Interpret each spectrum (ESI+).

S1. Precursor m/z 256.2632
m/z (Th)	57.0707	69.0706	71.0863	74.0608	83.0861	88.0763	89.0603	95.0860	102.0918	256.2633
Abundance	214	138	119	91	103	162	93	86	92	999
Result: Formula C16H33NO, ion [M+H]+. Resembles Palmitamide (CCCCCCCCCCCCCCCC(N)=O) but not peak for peak; possibly an isomer. The spectrum does not place double bonds or branches. Class: Lipids and lipid-like molecules / Fatty Acyls. RT 2171 s.
Peaks:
57.0707 C4H9+
69.0706 C5H9+
71.0863 C5H11+
74.0608 C3H8NO+
83.0861 C6H11+
88.0763 C4H10NO+
95.0860 C7H11+
102.0918 C5H12NO+
256.2633 precursor

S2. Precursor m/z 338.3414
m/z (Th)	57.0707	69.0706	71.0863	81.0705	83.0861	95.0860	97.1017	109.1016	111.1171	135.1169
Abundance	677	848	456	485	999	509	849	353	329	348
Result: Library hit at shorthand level: FA 22:1 amide | C22H43NO | [M+H]+. Class: fatty acid amide. RT 2173 s.
Peaks:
57.0707 C4H9+
69.0706 C5H9+
71.0863 C5H11+
81.0705 C6H9+
83.0861 C6H11+
95.0860 C7H11+
97.1017 C7H13+
109.1016 C8H13+
111.1171 C8H15+
135.1169 C10H15+

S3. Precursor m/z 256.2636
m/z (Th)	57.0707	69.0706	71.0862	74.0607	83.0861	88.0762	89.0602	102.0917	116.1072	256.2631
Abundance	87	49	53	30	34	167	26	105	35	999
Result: Level 2: Palmitamide | C16H33NO | [M+H]+ | O=C(N)CCCCCCCCCCCCCCC Lipid shorthand: FA 16:0 amide. Branching and double-bond position are not determined by this spectrum. Class: Lipids and lipid-like molecules / Fatty Acyls. RT 2160 s.
Peaks:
57.0707 C4H9+
69.0706 C5H9+
71.0862 C5H11+
74.0607 C3H8NO+
83.0861 C6H11+
88.0762 C4H10NO+
102.0917 C5H12NO+
116.1072 C6H14NO+
256.2631 precursor

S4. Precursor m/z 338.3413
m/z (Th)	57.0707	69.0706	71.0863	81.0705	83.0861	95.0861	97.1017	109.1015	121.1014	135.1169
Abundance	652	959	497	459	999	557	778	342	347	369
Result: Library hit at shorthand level: FA 22:1 amide | C22H43NO | [M+H]+. Belongs to fatty acid amide. RT 2162 s.
Peaks:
57.0707 C4H9+
69.0706 C5H9+
71.0863 C5H11+
81.0705 C6H9+
83.0861 C6H11+
95.0861 C7H11+
97.1017 C7H13+
109.1015 C8H13+
121.1014 C9H13+
135.1169 C10H15+

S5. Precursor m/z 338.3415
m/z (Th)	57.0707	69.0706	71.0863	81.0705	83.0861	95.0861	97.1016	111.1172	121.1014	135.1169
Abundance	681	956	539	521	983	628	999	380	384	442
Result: FA 22:1 amide, C22H43NO, [M+H]+ (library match). (fatty acid amide). RT 2152 s.
Peaks:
57.0707 C4H9+
69.0706 C5H9+
71.0863 C5H11+
81.0705 C6H9+
83.0861 C6H11+
95.0861 C7H11+
97.1016 C7H13+
111.1172 C8H15+
121.1014 C9H13+
135.1169 C10H15+

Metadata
Species: Theonella swinhoei
MS platform: Q Exactive
Preparation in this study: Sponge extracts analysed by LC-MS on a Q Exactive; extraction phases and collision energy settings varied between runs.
Data set: Theonella swinhoei (white chemotype)
